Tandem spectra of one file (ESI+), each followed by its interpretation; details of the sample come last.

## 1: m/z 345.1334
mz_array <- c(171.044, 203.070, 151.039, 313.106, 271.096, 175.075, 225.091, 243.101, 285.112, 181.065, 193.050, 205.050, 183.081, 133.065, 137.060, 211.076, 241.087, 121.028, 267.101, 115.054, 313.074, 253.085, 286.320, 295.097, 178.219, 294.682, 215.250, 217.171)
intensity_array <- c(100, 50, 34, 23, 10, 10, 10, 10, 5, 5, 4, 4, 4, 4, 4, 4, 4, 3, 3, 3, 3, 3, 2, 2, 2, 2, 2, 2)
C19H21O6+; most likely C19H20O6 as [M+H]+. No structure assigned. Estimated probability 0.75. Retention time: 188 s.
Peak assignments: 133.065 = C9H9O+ | 137.060 = C8H9O2+ | 151.039 = C8H7O3+ (C11H14O3 lost) | 171.044 = C11H7O2+ (C8H14O4 lost) | 175.075 = C11H11O2+ (C8H10O4 lost) | 181.065 = C13H9O+ (C6H12O5 lost) | 183.081 = C13H11O+ (C6H10O5 lost) | 193.050 = C10H9O4+ (C9H12O2 lost) | 203.070 = C12H11O3+ (C7H10O3 lost) | 205.050 = C11H9O4+ (C8H12O2 lost) | 225.091 = C15H13O2+ (C4H8O4 lost) | 243.101 = C15H15O3+ (C4H6O3 lost) | 271.096 = C16H15O4+ (C3H6O2 lost) | 285.112 = C17H17O4+ (C2H4O2 lost) | 313.106 = C18H17O5+ (CH4O lost)

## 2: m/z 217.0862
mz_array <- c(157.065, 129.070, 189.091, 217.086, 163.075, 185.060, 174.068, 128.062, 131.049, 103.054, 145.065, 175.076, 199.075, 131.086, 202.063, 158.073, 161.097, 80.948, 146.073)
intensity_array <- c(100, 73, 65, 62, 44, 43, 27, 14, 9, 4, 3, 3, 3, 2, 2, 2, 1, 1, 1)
Composition C13H13O3+; not identified further. Estimated probability 1.00. Retention time: 184 s.
Peak assignments: 128.062 = C10H8+• | 129.070 = C10H9+ (C3H4O3 lost) | 131.049 = C9H7O+ (C4H6O2 lost) | 157.065 = C11H9O+ (C2H4O2 lost) | 163.075 = C10H11O2+ (C3H2O lost) | 174.068 = C11H10O2+• | 185.060 = C12H9O2+ (CH4O lost) | 189.091 = C12H13O2+ (CO lost) | 217.086 = precursor

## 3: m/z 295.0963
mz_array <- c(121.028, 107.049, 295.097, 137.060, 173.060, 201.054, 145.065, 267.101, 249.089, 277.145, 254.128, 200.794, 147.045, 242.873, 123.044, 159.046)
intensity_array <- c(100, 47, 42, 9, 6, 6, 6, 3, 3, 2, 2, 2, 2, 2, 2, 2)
Composition C18H15O4+; not identified further. Estimated probability 0.98. Retention time: 189 s.
Peak assignments: 107.049 = C7H7O+ (C11H8O3 lost) | 121.028 = C7H5O2+ (C11H10O2 lost) | 137.060 = C8H9O2+ (C10H6O2 lost) | 145.065 = C10H9O+ (C8H6O3 lost) | 173.060 = C11H9O2+ (C7H6O2 lost) | 201.054 = C12H9O3+ (C6H6O lost) | 295.097 = precursor

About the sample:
Species: Cucumis melo
Instrument: Q Exactive
Study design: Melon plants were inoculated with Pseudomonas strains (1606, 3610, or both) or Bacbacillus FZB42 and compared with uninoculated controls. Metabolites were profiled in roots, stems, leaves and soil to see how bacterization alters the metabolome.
Run details: material: root; treatment: Bacillus FZB42
Dataset: bacterized plants
